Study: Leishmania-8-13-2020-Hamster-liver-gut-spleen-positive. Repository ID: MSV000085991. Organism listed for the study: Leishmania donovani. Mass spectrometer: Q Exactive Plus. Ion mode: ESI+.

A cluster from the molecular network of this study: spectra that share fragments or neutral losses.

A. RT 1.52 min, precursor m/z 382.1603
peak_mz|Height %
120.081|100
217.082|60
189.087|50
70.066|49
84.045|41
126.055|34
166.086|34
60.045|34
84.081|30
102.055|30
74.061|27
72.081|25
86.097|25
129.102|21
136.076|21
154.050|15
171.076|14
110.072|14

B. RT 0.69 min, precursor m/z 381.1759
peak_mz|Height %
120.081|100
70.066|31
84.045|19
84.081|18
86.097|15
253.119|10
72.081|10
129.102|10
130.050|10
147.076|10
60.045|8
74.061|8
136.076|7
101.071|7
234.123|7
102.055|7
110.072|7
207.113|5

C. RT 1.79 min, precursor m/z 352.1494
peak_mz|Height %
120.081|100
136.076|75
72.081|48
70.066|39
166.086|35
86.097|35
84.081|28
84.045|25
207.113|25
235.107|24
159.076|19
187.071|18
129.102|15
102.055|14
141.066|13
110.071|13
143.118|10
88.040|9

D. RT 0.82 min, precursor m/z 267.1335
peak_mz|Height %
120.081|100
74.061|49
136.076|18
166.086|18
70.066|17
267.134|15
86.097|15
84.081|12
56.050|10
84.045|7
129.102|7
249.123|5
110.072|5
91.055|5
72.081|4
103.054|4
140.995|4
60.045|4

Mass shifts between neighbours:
C vs D: delta m/z 85.016, +C3H3NO2
B vs D: delta m/z 114.042, +C4H6N2O2
A vs C: delta m/z 30.011, +CH2O

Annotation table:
D: [M+H]+ of C13H18N2O4. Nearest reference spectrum H-Thr-Phe-OH, CC(O)C(N)C(=O)NC(Cc1ccccc1)C(=O)O; the fit is partial, so an isomer is as likely. Compound class: Organic acids and derivatives > Carboxylic acids and derivatives.
C: Assigned ions: 166.086 C9H12NO2+, 136.076 C8H10NO+, 120.081 C8H10N+, 86.097 C5H12N+, 72.081 C4H10N+, 70.066 C4H8N+. C16H22N3O6+; most likely C16H21N3O6 as [M+H]+. No structure assigned. Likely class: Carboxylic acids and derivatives.
B: C17H25N4O6+; most likely C17H24N4O6 as [M+H]+. No structure assigned. Likely class: Polypeptides.
A: C17H24N3O7+; most likely C17H23N3O7 as [M+H]+. No structure assigned.
